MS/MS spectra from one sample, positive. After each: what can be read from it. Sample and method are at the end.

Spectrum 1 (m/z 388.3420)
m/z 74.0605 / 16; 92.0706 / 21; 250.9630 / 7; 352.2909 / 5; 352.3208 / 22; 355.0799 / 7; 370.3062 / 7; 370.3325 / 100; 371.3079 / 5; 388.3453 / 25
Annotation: Likely formula C22H45NO4 ([M+H]+, ion C22H46NO4+). tR 9.0 min.
Assigned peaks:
388.3453 C22H46NO4+ (precursor)
370.3325 C22H44NO3+
352.3208 C22H42NO2+
92.0706 C3H10NO2+
74.0605 C3H8NO+

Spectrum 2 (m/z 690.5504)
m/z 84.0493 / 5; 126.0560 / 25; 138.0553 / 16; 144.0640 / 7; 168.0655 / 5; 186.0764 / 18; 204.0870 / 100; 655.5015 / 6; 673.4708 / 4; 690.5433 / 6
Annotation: The ion is C38H76NO9+. Another ion of the same compound would help confirm this. tR 9.1 min.
Assigned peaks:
690.5433 C38H76NO9+ (precursor)
204.0870 C8H14NO5+
186.0764 C8H12NO4+
168.0655 C8H10NO3+
138.0553 C7H8NO2+
126.0560 C6H8NO2+

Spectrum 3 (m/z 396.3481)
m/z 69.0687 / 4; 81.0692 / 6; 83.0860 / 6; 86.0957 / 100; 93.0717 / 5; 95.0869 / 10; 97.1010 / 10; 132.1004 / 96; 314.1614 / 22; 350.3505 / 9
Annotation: [M+H]+ of FA 18:1 amide of leucine, C24H45NO3; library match, given at the level the spectrum supports. tR 9.3 min.
Assigned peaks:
97.1010 C7H13+
86.0957 C5H12N+
83.0860 C6H11+
81.0692 C6H9+
69.0687 C5H9+

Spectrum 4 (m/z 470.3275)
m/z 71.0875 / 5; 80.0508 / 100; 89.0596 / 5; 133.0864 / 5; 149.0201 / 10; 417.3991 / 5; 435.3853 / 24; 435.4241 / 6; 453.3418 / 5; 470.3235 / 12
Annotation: The ion is C29H44NO4+. tR 9.4 min.
Assigned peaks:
470.3235 C29H44NO4+ (precursor)
80.0508 C5H6N+

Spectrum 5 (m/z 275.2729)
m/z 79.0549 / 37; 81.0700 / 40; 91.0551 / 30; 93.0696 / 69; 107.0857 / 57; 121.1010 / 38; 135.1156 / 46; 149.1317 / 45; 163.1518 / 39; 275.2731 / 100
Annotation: The ion is C20H35+. tR 9.4 min.
Assigned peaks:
275.2731 C20H35+ (precursor)
149.1317 C11H17+
135.1156 C10H15+
121.1010 C9H13+
107.0857 C8H11+
93.0696 C7H9+
91.0551 C7H7+
81.0700 C6H9+
79.0549 C6H7+

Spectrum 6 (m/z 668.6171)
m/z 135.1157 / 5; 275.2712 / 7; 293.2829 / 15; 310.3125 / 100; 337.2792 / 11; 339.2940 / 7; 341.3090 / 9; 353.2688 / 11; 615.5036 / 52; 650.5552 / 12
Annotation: The ion is C41H82NO5+. tR 9.5 min.
Assigned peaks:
353.2688 C21H37O4+
310.3125 C20H40NO+
293.2829 C20H37O+
275.2712 C20H35+
135.1157 C10H15+

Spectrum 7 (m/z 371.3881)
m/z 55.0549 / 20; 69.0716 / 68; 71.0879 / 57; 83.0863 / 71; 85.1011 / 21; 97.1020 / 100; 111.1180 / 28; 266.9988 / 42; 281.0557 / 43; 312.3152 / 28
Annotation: Likely formula C24H50O2 ([M+H]+, ion C24H51O2+). tR 9.6 min.
Assigned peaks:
111.1180 C8H15+
97.1020 C7H13+
85.1011 C6H13+
83.0863 C6H11+
55.0549 C4H7+
Possible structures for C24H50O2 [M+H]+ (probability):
1,24-Tetracosanediol, OCCCCCCCCCCCCCCCCCCCCCCCCO: 9%
tetracosane-1,14-diol, CCCCCCCCCCC(O)CCCCCCCCCCCCCO: 3%
something else: 88%

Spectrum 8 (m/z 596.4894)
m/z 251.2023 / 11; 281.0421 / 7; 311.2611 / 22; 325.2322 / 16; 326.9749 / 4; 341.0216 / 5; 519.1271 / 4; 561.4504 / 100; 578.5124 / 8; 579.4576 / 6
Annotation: The ion is C35H66NO6+. tR 9.7 min.
Assigned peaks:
579.4576 C35H63O6+
561.4504 C35H61O5+
311.2611 C22H33N+•
251.2023 C16H27O2+

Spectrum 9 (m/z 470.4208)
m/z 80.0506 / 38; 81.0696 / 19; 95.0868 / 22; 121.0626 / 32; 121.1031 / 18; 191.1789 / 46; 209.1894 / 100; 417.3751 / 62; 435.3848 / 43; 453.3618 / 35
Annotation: The ion is C28H56NO4+. tR 10.0 min.
Assigned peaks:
435.3848 C28H51O3+
417.3751 C28H49O2+
209.1894 C14H25O+
191.1789 C14H23+
95.0868 C7H11+
81.0696 C6H9+

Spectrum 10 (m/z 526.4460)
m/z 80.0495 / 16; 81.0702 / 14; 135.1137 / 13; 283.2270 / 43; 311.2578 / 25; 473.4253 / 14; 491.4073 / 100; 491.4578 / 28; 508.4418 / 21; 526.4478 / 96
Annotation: Lipid: DG 28:2 (C31H56O5, [M+NH4]+). tR 10.2 min.
Assigned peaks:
526.4478 C31H60NO5+ (precursor)
491.4073 C31H55O4+
473.4253 C31H55NO2+•
311.2578 C19H35O3+
283.2270 C17H31O3+
81.0702 C6H9+
80.0495 C5H6N+

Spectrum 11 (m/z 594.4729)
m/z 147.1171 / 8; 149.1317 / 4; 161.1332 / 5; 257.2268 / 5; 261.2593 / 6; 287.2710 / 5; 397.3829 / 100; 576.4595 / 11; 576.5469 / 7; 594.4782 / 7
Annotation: [M+NH4]+ of C35H60O6: Daucosterol, CCC(CCC(C)C1CCC2C3CC=C4CC(OC5OC(CO)C(O)C(O)C5O)CCC4(C)C3CCC12C)C(C)C, or an isomer much like it. tR 10.3 min.
Assigned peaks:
594.4782 C35H64NO6+ (precursor)
576.4595 C35H62NO5+
397.3829 C29H49+
261.2593 C19H33+
257.2268 C19H29+
161.1332 C12H17+
149.1317 C11H17+
147.1171 C11H15+
Possible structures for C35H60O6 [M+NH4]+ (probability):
Daucosterol, CCC(CCC(C)C1CCC2C3CC=C4CC(OC5OC(CO)C(O)C(O)C5O)CCC4(C)C3CCC12C)C(C)C: 44%
CCC(CCC(C)C1CCC2C3CC=C4CC(OC5C(O)C(O)OC(CO)C5O)CCC4(C)C3CCC12C)C(C)C: 10%
CCC(CCC(C)C1CCC2CC3CC=C4C(OC5OC(CO)C(O)C(O)C5O)CCCC4(C)C3CC21C)C(C)C: 9%
CCC(CCC(C)C1CCC2(C)C3CC=C4CC(OC5OC(CO)C(O)C(O)C5O)CCC4C3CCC12C)C(C)C: 7%
CCC(CCC(C)C1CCC2C3CC=C4C(OC5OC(CO)C(O)C(O)C5O)CCCC4(C)C3CCC12C)C(C)C: 5%
something else: 25%

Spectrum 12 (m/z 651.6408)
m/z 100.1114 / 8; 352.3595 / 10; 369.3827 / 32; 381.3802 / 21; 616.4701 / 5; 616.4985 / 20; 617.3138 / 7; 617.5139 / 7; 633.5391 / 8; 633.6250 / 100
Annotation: Likely formula C41H82N2O3 ([M+H]+, ion C41H83N2O3+). tR 10.3 min.
Assigned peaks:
633.6250 C41H81N2O2+
369.3827 C23H49N2O+
352.3595 C23H46NO+
100.1114 C6H14N+

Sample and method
Source given for the study: unidentified soil organisms
Acquired on: TripleTOF 5600
Material: soil
Method: positive mode, TripleTOF 5600
Data set: Nitrogen deposition soil samples
Tags: untargeted soil metabolomics
